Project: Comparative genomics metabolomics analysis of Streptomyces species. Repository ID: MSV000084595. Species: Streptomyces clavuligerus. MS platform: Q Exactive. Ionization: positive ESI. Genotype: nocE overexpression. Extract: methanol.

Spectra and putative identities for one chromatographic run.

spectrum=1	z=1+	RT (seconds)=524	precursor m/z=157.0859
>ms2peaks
70.0658/7%
74.9382/11%
79.0548/10% [C6H7+ (C2H6O3 lost)]
81.0704/9% [C6H9+ (C2H4O3 lost)]
83.0497/29% [C5H7O+ (C3H6O2 lost)]
83.0861/44% [C6H11+ (C2H2O3 lost)]
85.0654/100% [C5H9O+ (C3H4O2 lost)]
86.0970/14%
92.9486/7%
93.0704/19% [C7H9+ (CH2O2 + H2O lost)]
95.0860/13% [C7H11+ (CH2O3 lost)]
97.0652/30% [C6H9O+ (C2H4O2 lost)]
101.0601/23% [C5H9O2+ (C3H4O lost)]
110.0478/7%
111.0810/10% [C7H11O+ (CH2O2 lost)]
113.0964/7% [C7H13O+ (CO2 lost)]
115.9643/21%
121.1013/7%
129.0700/13%
133.9747/13%
139.1117/22%
142.0777/20%
Formula only (level 4): ion C8H13O3+; adduct uncertain.

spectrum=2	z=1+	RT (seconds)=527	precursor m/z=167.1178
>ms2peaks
70.0294/32% [C3H4NO+ (C6H11N lost)]
79.0548/8% [C6H7+ (C3H8N2O lost)]
81.0704/5% [C6H9+ (C3H6N2O lost)]
83.0497/3% [C5H7O+ (C4H8N2 lost)]
84.9602/2%
91.0547/2% [C7H7+ (C2H8N2O lost)]
93.0703/8% [C7H9+ (C2H6N2O lost)]
95.0859/3% [C7H11+ (C2H4N2O lost)]
97.0652/2% [C6H9O+ (C3H6N2 lost)]
98.0968/10% [C6H12N+ (C3H3NO lost)]
105.0702/3% [C8H9+ (CH6N2O lost)]
107.0858/19% [C8H11+ (CH4N2O lost)]
109.0650/2% [C7H9O+ (C2H6N2 lost)]
111.0443/2%
121.0843/2%
121.1013/9%
123.0805/3% [C8H11O+ (CH4N2 lost)]
123.1169/3%
131.0855/2%
139.1118/2%
149.0962/5%
167.1178/100% [C9H15N2O+ precursor]
C9H15N2O+; most likely C9H14N2O as [M+H]+. No structure assigned.
Ranked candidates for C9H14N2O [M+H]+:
2-pentyl-1H-pyrimidin-6-one, CCCCCc1nccc(=O)[nH]1 (0.15)
2-(3-methylbutyl)-1H-pyrimidin-6-one, CC(C)CCc1nccc(=O)[nH]1 (0.05)
not listed (0.80)

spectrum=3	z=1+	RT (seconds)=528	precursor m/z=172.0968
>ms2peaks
86.0607/4% [C4H8NO+ (C4H6O2 lost)]
86.0970/100% [C5H12N+ (C3H2O3 lost)]
104.0533/4%
114.0553/6% [C5H8NO2+ (C3H6O lost)]
128.1070/14% [C7H14NO+ (CO2 lost)]
132.1020/20%
146.0600/8%
Ion formula C8H14NO3+; adduct and structure open.

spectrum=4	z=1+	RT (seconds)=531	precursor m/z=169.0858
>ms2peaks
79.0549/55% [C6H7+ (C3H6O3 lost)]
81.0705/40% [C6H9+ (C3H4O3 lost)]
83.0498/35% [C5H7O+ (C4H6O2 lost)]
83.0861/96% [C6H11+ (C3H2O3 lost)]
84.0450/25%
86.0605/21%
86.0970/23%
91.0547/23% [C7H7+ (C2H6O3 lost)]
93.0704/59% [C7H9+ (C2H4O3 lost)]
95.0860/30% [C7H11+ (C2H2O3 lost)]
97.1017/66% [C7H13+ (C2O3 lost)]
99.0445/53% [C5H7O2+ (C4H6O lost)]
105.0703/22% [C8H9+ (CH2O2 + H2O lost)]
107.0859/71% [C8H11+ (CH2O3 lost)]
109.0652/23% [C7H9O+ (C2H4O2 lost)]
111.0444/36% [C6H7O2+ (C3H6O lost)]
111.0807/58% [C7H11O+ (C2H2O2 lost)]
125.0962/100% [C8H13O+ (CO2 lost)]
129.0701/21%
143.0856/30%
153.0905/40%
156.0934/26%
Ion C9H13O3+; neutral C9H12O3, RDBE 4; structure open.

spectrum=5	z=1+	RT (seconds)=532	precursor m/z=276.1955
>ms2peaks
88.0398/5% [C3H6NO2+ (C14H20 lost)]
92.0711/5% [C3H10NO2+ (C14H16 lost)]
93.0704/7% [C7H9+ (C10H17NO2 lost)]
95.0860/7% [C7H11+ (C10H15NO2 lost)]
96.0448/6% [C5H6NO+ (C12H20O lost)]
98.0605/6% [C5H8NO+ (C12H18O lost)]
105.0703/8% [C8H9+ (C9H17NO2 lost)]
107.0859/9% [C8H11+ (C9H15NO2 lost)]
111.0808/8% [C7H11O+ (C10H15NO lost)]
121.1013/5% [C9H13+ (C8H13NO2 lost)]
126.0552/10% [C6H8NO2+ (C11H18 lost)]
138.0550/48% [C7H8NO2+ (C10H18 lost)]
144.0656/11%
168.0656/7%
171.1169/5% [C13H15+ (C4H11NO2 lost)]
186.0761/5%
199.1481/18% [C15H19+ (C2H7NO2 lost)]
217.1583/6% [C15H21O+ (C2H5NO lost)]
234.1854/8% [C15H24NO+ (C2H2O lost)]
258.1855/31% [C17H24NO+ (H2O lost)]
258.2216/12%
276.1960/100% [C17H26NO2+ precursor]
Tentative composition C17H26NO2+.

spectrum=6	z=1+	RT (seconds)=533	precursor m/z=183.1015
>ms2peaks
81.0704/31% [C6H9+ (C4H6O3 lost)]
84.0449/24%
85.0482/22%
93.0703/14% [C7H9+ (C3H6O3 lost)]
95.0496/14% [C6H7O+ (C4H8O2 lost)]
95.0860/41% [C7H11+ (C3H4O3 lost)]
105.0702/15% [C8H9+ (C2H6O3 lost)]
109.0651/15% [C7H9O+ (C3H6O2 lost)]
109.1015/100% [C8H13+ (C2H2O3 lost)]
110.1048/22%
112.0396/45%
113.0429/74%
119.0857/20% [C9H11+ (CH2O2 + H2O lost)]
121.1013/12% [C9H13+ (CH2O3 lost)]
123.0806/30% [C8H11O+ (C2H4O2 lost)]
123.1169/10%
137.0961/40% [C9H13O+ (CH2O2 lost)]
137.1323/10%
138.0995/28%
165.0905/24% [C10H13O2+ (H2O lost)]
165.1272/11%
166.0945/15%
Ion formula C10H15O3+; adduct and structure open.

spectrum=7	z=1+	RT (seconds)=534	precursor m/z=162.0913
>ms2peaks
80.0500/2% [C5H6N+ (C5H6O lost)]
95.0496/1% [C6H7O+ (C4H5N lost)]
103.0545/1% [C8H7+ (C2H5NO lost)]
117.0700/2% [C9H9+ (CH3NO lost)]
118.0653/1% [C8H8N+ (C2H4O lost)]
119.0732/3%
120.0810/29% [C8H10N+ (C2H2O lost)]
134.0965/11% [C9H12N+ (CO lost)]
144.0807/6% [C10H10N+ (H2O lost)]
147.0679/2%
162.0913/100% [C10H12NO+ precursor]
Ion formula C10H12NO+; adduct and structure open.

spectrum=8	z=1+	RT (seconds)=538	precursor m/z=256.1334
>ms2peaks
71.0862/5% [C5H11+ (C11H7NO2 lost)]
81.0704/7% [C6H9+ (C10H9NO2 lost)]
95.0860/5% [C7H11+ (C9H7NO2 lost)]
118.0653/18% [C8H8N+ (C8H10O2 lost)]
144.0807/13% [C10H10N+ (C6H8O2 lost)]
146.0600/74% [C9H8NO+ (C7H10O lost)]
170.0599/5% [C11H8NO+ (C5H10O lost)]
188.0706/100% [C11H10NO2+ (C5H8 lost)]
193.0719/4%
238.1429/10%
238.2526/6%
239.0774/5%
256.1304/14%
Ion formula C16H18NO2+; adduct and structure open.

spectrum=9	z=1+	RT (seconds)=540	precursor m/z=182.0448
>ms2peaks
84.0449/36% [C4H6NO+ (C4H2O3 lost)]
112.0395/100% [C5H6NO2+ (C3H2O2 lost)]
182.0447/13% [C8H8NO4+ precursor]
Ion formula C8H8NO4+; adduct and structure open.

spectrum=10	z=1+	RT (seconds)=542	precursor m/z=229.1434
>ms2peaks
70.0658/5%
81.0704/11% [C6H9+ (C6H12O4 lost)]
83.0861/7% [C6H11+ (C6H10O4 lost)]
91.0546/6% [C7H7+ (C5H14O4 lost)]
95.0860/7% [C7H11+ (C5H10O4 lost)]
109.1015/100% [C8H13+ (C4H8O4 lost)]
111.0807/5% [C7H11O+ (C5H10O3 lost)]
116.0708/6%
119.0857/9% [C9H11+ (C3H10O4 lost)]
137.0961/6% [C9H13O+ (C3H8O3 lost)]
155.1065/10% [C9H15O2+ (C3H6O2 lost)]
173.1172/27% [C9H17O3+ (C3H4O lost)]
229.1431/40% [C12H21O4+ precursor]
C12H21O4+; most likely C12H20O4 as [M+H]+. No structure assigned.

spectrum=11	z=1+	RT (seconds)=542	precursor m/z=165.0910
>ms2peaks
79.0548/42% [C6H7+ (C4H6O2 lost)]
81.0704/41% [C6H9+ (C4H4O2 lost)]
83.0497/13% [C5H7O+ (C5H6O lost)]
84.9602/16%
91.0546/16% [C7H7+ (C3H6O2 lost)]
93.0703/54% [C7H9+ (C3H4O2 lost)]
95.0860/18% [C7H11+ (C3H2O2 lost)]
97.0652/11% [C6H9O+ (C4H4O lost)]
105.0703/16% [C8H9+ (C2H4O2 lost)]
107.0495/24% [C7H7O+ (C3H6O lost)]
107.0859/100% [C8H11+ (C2H2O2 lost)]
109.0651/64% [C7H9O+ (C3H4O lost)]
110.0352/17%
121.0652/18% [C8H9O+ (C2H4O lost)]
121.0844/41%
121.1013/75% [C9H13+ (CO2 lost)]
123.1169/14%
125.0707/38%
125.0962/19%
131.0855/14%
149.0961/38%
149.1324/14%
Ion formula C10H13O2+; adduct and structure open.
Ranked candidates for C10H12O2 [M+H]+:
Eugenol, C=CCc1ccc(O)c(OC)c1 (0.07)
1-phenylethyl acetate, CC(=O)OC(C)c1ccccc1 (0.05)
Benzyl propionate, CCC(=O)OCc1ccccc1 (0.03)
not listed (0.85)

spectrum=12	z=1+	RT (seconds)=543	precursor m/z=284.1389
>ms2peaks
128.0708/9%
130.0652/100% [C9H8N+ indolylmethyl (quinolinium)]
132.0808/6% [C9H10N+ (piece *Cc1c[nH]c2ccccc12)]
170.0600/10% [C11H8NO+ (C5H10N2O lost)]
284.1389/17% [C16H18N3O2+ precursor]
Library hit: cyclo(L-Trp-L-Pro); C16H17N3O2; [M+H]+; O=C1NC(Cc2c[nH]c3ccccc23)C(=O)N2CCCC12. Compound class: Organic acids and derivatives / Carboxylic acids and derivatives.
